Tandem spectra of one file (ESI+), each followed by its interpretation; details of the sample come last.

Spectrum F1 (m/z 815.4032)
+ 0-5%: 347.094; 349.110 [C12H22NaO10+]
+++ 20-50%: 489.282 [C26H42NaO7+]
++++ 50-100%: 491.298 [C26H44NaO7+]; 815.403 [C38H64NaO17+ precursor]
What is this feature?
Likely formula C38H64O17 ([M+Na]+, ion C38H64NaO17+). Likely class: Prenol lipids. (p = 0.98). Observed at 9.8 min.

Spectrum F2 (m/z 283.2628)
++ 5-20%: 69.071 [C5H9+]; 71.050 [C4H7O+]; 71.086 [C5H11+]; 81.071 [C6H9+]; 83.086 [C6H11+]; 97.102 [C7H13+ loss of C11H22O2]; 109.102 [C8H13+ loss of C10H22O2]; 121.101 [C9H13+ loss of C9H22O2]; 135.117 [C10H15+ loss of C8H20O2]; 149.133 [C11H17+ loss of C7H18O2]; 159.118; 231.900; 236.878; 241.884; 247.242; 259.895
+++ 20-50%: 95.086 [C7H11+ loss of C11H24O2]
++++ 50-100%: 283.263 [C18H35O2+ precursor]
Annotation?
Ion formula C18H35O2+; adduct and structure open. (p = 1.00). Observed at 9.2 min.

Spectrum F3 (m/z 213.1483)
++ 5-20%: 69.070 [C5H9+ loss of C7H12O3]; 81.070 [C6H9+ loss of C6H12O3]; 83.086 [C6H11+ loss of C6H10O3]; 88.076; 93.070 [C7H9+ loss of C5H12O3]; 95.086 [C7H11+ loss of C5H10O3]; 107.086 [C8H11+ loss of C4H10O3]; 109.102 [C8H13+ loss of C4H8O3]; 125.096 [C8H13O+ loss of C4H8O2]; 159.117 [C12H15+ loss of 3 H2O]; 177.127 [C12H17O+ loss of 2 H2O]
+++ 20-50%: 71.050 [C4H7O+ loss of C8H14O2]; 97.065 [C6H9O+ loss of C6H12O2]; 97.102 [C7H13+ loss of C5H8O3]; 157.102; 171.117; 195.138 [C12H19O2+ loss of H2O]
++++ 50-100%: 213.149 [C12H21O3+ precursor]
Which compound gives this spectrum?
Ion formula C12H21O3+; adduct and structure open. (p = 1.00). Observed at 9.4 min.

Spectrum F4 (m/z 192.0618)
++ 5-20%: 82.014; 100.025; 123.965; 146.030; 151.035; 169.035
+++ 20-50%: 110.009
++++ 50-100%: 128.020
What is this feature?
Unassigned. Observed at 9.2 min.

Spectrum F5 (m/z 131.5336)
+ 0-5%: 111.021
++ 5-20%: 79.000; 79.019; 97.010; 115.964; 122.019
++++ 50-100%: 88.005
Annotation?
Unknown. Observed at 9.6 min.

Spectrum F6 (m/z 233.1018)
++ 5-20%: 73.029 [C3H5O2+ loss of C7H12O4]; 81.071 [C6H9+ loss of C4H8O6]; 89.060 [C4H9O2+ loss of C6H8O4]; 95.086 [C7H11+ loss of C3H6O6]; 118.111; 133.101; 145.050 [C6H9O4+ loss of C4H8O2]; 168.925; 209.952; 212.951; 215.143; 233.101 [C10H17O6+ precursor]
+++ 20-50%: 71.050 [C4H7O+ loss of C6H10O5]; 99.045 [C5H7O2+ loss of C5H10O4]; 109.029 [C6H5O2+ loss of C4H12O4]; 127.039 [C6H7O3+ loss of C4H10O3]; 194.941
++++ 50-100%: 97.029 [C5H5O2+ loss of C5H12O4]
Best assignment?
Ion formula C10H17O6+; adduct and structure open. (p = 0.98). Observed at 9.5 min.

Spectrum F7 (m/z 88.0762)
++ 5-20%: 71.050 [C4H7O+ loss of NH3]
+++ 20-50%: 88.076 [C4H10NO+ precursor]
++++ 50-100%: 60.045 [C2H6NO+ loss of C2H4]; 70.066 [C4H8N+ loss of H2O]
What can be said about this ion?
Likely formula C4H9NO ([M+H]+, ion C4H10NO+). (p = 0.91). Observed at 9.2 min.
Structure candidates for C4H9NO [M+H]+, most likely first: 0.43 N-ethylacetamide, CCNC(C)=O; 0.06 3-methylazetidin-2-ol, CC1CNC1O; 0.06 1-methylazetidin-2-ol, CN1CCC1O; 0.04 2-methylazetidin-2-ol, CC1(O)CCN1; 0.41 other

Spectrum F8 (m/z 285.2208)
++ 5-20%: 81.070 [C6H9+]; 93.070 [C7H9+ loss of C13H20O]; 95.086 [C7H11+ loss of C13H18O]; 107.086 [C8H11+ loss of C12H18O]; 109.102 [C8H13+ loss of C12H16O]; 119.086 [C9H11+ loss of C11H18O]; 121.101 [C9H13+ loss of C11H16O]; 133.101 [C10H13+ loss of C10H16O]; 145.101 [C11H13+ loss of C9H16O]; 147.117 [C11H15+ loss of C9H14O]; 159.117 [C12H15+ loss of C8H14O]; 171.117 [C13H15+ loss of C7H14O]; 199.148 [C15H19+ loss of C5H10O]; 211.148 [C16H19+ loss of C4H10O]; 227.180 [C17H23+ loss of C3H6O]; 261.894
+++ 20-50%: 267.211 [C20H27+ loss of H2O]
++++ 50-100%: 285.221 [C20H29O+ precursor]
Best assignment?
Ion formula C20H29O+; adduct and structure open. (p = 1.00). Observed at 9.8 min.

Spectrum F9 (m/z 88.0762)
++ 5-20%: 71.050 [C4H7O+ loss of NH3]
+++ 20-50%: 70.066 [C4H8N+ loss of H2O]; 88.076 [C4H10NO+ precursor]
++++ 50-100%: 60.045 [C2H6NO+ loss of C2H4]
Best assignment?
Likely formula C4H9NO ([M+H]+, ion C4H10NO+). (p = 0.91). Observed at 9.7 min.
Structure candidates for C4H9NO [M+H]+, most likely first: 0.43 N-ethylacetamide, CCNC(C)=O; 0.06 3-methylazetidin-2-ol, CC1CNC1O; 0.06 1-methylazetidin-2-ol, CN1CCC1O; 0.04 2-methylazetidin-2-ol, CC1(O)CCN1; 0.41 other

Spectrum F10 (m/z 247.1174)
+ 0-5%: 181.086 [C10H13O3+ loss of CH6O3]
++ 5-20%: 103.076 [C5H11O2+ loss of C6H8O4]; 145.050 [C6H9O4+ loss of C5H10O2]; 247.118 [C11H19O6+ precursor]
+++ 20-50%: 99.045 [C5H7O2+ loss of C6H12O4]; 109.029 [C6H5O2+ loss of C5H14O4]; 127.039 [C6H7O3+ loss of C5H12O3]
++++ 50-100%: 57.071 [C4H9+ loss of C7H10O6]; 85.065 [C5H9O+ loss of C6H10O5]; 97.029 [C5H5O2+ loss of C6H14O4]
What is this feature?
Ion formula C11H19O6+; adduct and structure open. (p = 1.00). Observed at 9.7 min.

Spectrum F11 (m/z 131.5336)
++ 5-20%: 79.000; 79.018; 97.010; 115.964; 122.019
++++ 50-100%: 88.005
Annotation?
No annotation. Observed at 9.5 min.

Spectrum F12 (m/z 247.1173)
+ 0-5%: 122.832; 143.991
++ 5-20%: 81.070 [C6H9+ loss of C5H10O6]; 103.076 [C5H11O2+ loss of C6H8O4]; 119.086 [C9H11+ loss of C2H8O6]; 176.972; 177.974; 205.970; 217.881; 223.919; 247.118 [C11H19O6+ precursor]
+++ 20-50%: 99.044 [C5H7O2+ loss of C6H12O4]; 109.029 [C6H5O2+ loss of C5H14O4]; 127.039 [C6H7O3+ loss of C5H12O3]; 145.049 [C6H9O4+ loss of C5H10O2]
++++ 50-100%: 57.071 [C4H9+ loss of C7H10O6]; 85.065 [C5H9O+ loss of C6H10O5]; 97.029 [C5H5O2+ loss of C6H14O4]
What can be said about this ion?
Ion formula C11H19O6+; adduct and structure open. (p = 1.00). Observed at 9.5 min.

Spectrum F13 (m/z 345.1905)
+ 0-5%: 71.050 [C4H7O+]; 123.080 [C8H11O+]; 167.994
++ 5-20%: 69.034 [C4H5O+]; 81.034 [C5H5O+]; 97.029 [C5H5O2+]; 109.029 [C6H5O2+]; 219.251; 229.108 [C11H17O5+ loss of C6H12O2]; 230.047; 243.122; 248.058
++++ 50-100%: 57.071 [C4H9+]; 71.086 [C5H11+]; 85.065 [C5H9O+]; 99.081 [C6H11O+]; 127.039 [C6H7O3+]
What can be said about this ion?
Ion formula C17H29O7+; adduct and structure open. (p = 0.96). Observed at 9.7 min.

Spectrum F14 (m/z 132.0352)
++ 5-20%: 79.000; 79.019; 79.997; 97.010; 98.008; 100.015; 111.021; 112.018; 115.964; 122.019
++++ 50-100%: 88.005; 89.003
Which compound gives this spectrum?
No confident match or formula. Observed at 9.7 min.

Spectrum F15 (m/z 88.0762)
++ 5-20%: 71.050 [C4H7O+ loss of NH3]
+++ 20-50%: 70.066 [C4H8N+ loss of H2O]; 88.076 [C4H10NO+ precursor]
++++ 50-100%: 60.045 [C2H6NO+ loss of C2H4]
Identity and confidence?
Likely formula C4H9NO ([M+H]+, ion C4H10NO+). (p = 0.90). Observed at 9.6 min.
Structure candidates for C4H9NO [M+H]+, most likely first: 0.43 N-ethylacetamide, CCNC(C)=O; 0.06 3-methylazetidin-2-ol, CC1CNC1O; 0.06 1-methylazetidin-2-ol, CN1CCC1O; 0.04 2-methylazetidin-2-ol, CC1(O)CCN1; 0.41 other

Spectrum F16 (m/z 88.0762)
++ 5-20%: 71.050 [C4H7O+ loss of NH3]
+++ 20-50%: 70.066 [C4H8N+ loss of H2O]; 88.076 [C4H10NO+ precursor]
++++ 50-100%: 60.045 [C2H6NO+ loss of C2H4]
Identity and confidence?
Likely formula C4H9NO ([M+H]+, ion C4H10NO+). (p = 0.91). Observed at 9.9 min.
Structure candidates for C4H9NO [M+H]+, most likely first: 0.43 N-ethylacetamide, CCNC(C)=O; 0.06 3-methylazetidin-2-ol, CC1CNC1O; 0.06 1-methylazetidin-2-ol, CN1CCC1O; 0.04 2-methylazetidin-2-ol, CC1(O)CCN1; 0.41 other

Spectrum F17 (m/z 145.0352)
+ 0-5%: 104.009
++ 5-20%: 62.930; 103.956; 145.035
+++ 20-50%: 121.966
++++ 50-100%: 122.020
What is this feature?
Unassigned. Observed at 9.7 min.

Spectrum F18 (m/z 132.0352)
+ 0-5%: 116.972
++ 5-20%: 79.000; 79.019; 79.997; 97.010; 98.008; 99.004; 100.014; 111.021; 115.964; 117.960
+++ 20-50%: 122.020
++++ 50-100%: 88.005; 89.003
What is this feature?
No confident match or formula. Observed at 9.6 min.

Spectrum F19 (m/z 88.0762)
++ 5-20%: 71.050 [C4H7O+ loss of NH3]
+++ 20-50%: 70.066 [C4H8N+ loss of H2O]; 88.076 [C4H10NO+ precursor]
++++ 50-100%: 60.045 [C2H6NO+ loss of C2H4]
Identity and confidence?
Likely formula C4H9NO ([M+H]+, ion C4H10NO+). (p = 0.91). Observed at 9.4 min.
Structure candidates for C4H9NO [M+H]+, most likely first: 0.43 N-ethylacetamide, CCNC(C)=O; 0.06 3-methylazetidin-2-ol, CC1CNC1O; 0.06 1-methylazetidin-2-ol, CN1CCC1O; 0.04 2-methylazetidin-2-ol, CC1(O)CCN1; 0.41 other

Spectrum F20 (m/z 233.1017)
+ 0-5%: 61.917; 161.958
++ 5-20%: 81.034 [C5H5O+ loss of C5H12O5]; 133.101; 145.049 [C6H9O4+ loss of C4H8O2]; 159.117; 173.096; 186.936; 192.091; 194.941; 209.951; 212.951; 233.102 [C10H17O6+ precursor]
+++ 20-50%: 71.050 [C4H7O+ loss of C6H10O5]; 99.044 [C5H7O2+ loss of C5H10O4]; 127.039 [C6H7O3+ loss of C4H10O3]
++++ 50-100%: 97.029 [C5H5O2+ loss of C5H12O4]; 109.029 [C6H5O2+ loss of C4H12O4]
Which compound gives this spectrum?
Ion formula C10H17O6+; adduct and structure open. (p = 0.98). Observed at 9.7 min.

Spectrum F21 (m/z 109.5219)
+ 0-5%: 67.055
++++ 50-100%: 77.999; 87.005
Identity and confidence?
Not annotated. Observed at 9.7 min.

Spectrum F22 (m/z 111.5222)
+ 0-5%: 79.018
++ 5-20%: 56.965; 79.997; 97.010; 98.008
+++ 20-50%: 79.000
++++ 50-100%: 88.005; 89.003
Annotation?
Unknown. Observed at 9.7 min.

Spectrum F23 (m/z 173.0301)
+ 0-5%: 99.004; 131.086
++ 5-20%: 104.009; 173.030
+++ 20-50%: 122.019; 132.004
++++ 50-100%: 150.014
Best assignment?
Not annotated. Observed at 9.4 min.

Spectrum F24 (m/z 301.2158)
++ 5-20%: 67.055 [C5H7+]; 93.070 [C7H9+]; 95.086 [C7H11+]; 107.086 [C8H11+ loss of C12H18O2]; 109.101 [C8H13+ loss of C12H16O2]; 119.086 [C9H11+ loss of C11H18O2]; 133.101 [C10H13+ loss of C10H16O2]; 145.101 [C11H13+ loss of C9H16O2]; 147.117 [C11H15+ loss of C9H14O2]; 157.101 [C12H13+ loss of C8H16O2]; 159.117 [C12H15+ loss of C8H14O2]; 225.164 [C17H21+ loss of C3H8O2]
+++ 20-50%: 81.070 [C6H9+]; 83.050 [C5H7O+]; 199.148 [C15H19+ loss of C5H10O2]; 281.096; 283.205 [C20H27O+ loss of H2O]
++++ 50-100%: 301.216 [C20H29O2+ precursor]
Best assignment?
Ion formula C20H29O2+; adduct and structure open. (p = 1.00). Observed at 9.4 min.

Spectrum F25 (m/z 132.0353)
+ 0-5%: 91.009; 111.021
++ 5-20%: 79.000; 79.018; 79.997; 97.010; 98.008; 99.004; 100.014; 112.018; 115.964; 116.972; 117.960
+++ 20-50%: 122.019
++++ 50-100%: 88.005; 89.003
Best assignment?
No annotation. Observed at 9.4 min.

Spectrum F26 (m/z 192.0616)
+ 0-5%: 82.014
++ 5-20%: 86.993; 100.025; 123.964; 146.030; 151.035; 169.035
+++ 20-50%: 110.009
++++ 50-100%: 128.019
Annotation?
Unassigned. Observed at 9.5 min.

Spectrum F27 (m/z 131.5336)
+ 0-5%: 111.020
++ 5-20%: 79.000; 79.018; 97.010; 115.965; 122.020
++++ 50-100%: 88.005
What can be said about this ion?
Unknown. Observed at 9.3 min.

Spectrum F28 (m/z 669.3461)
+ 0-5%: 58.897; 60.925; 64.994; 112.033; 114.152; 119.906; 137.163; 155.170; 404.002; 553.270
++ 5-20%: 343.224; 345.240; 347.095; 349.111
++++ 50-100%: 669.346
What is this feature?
Unassigned. Observed at 9.3 min.

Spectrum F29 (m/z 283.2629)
++ 5-20%: 55.055 [C4H7+]; 57.070 [C4H9+]; 67.055 [C5H7+]; 69.070 [C5H9+]; 83.086 [C6H11+]; 93.070 [C7H9+ loss of C11H26O2]; 95.086 [C7H11+ loss of C11H24O2]; 97.102 [C7H13+ loss of C11H22O2]; 107.086 [C8H11+ loss of C10H24O2]; 109.101 [C8H13+ loss of C10H22O2]; 135.117 [C10H15+ loss of C8H20O2]; 149.133 [C11H17+ loss of C7H18O2]; 231.899; 241.884; 259.894; 265.195
+++ 20-50%: 81.070 [C6H9+]
++++ 50-100%: 283.263 [C18H35O2+ precursor]
Identity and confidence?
Ion formula C18H35O2+; adduct and structure open. (p = 1.00). Observed at 9.4 min.

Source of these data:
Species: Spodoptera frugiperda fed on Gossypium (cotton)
Instrument: Q Exactive
Preparation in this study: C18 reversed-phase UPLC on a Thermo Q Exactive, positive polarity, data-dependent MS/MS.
Material: larval faeces
Method: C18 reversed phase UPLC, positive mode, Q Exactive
Project: Massive Cotton pos gutcontent faeces
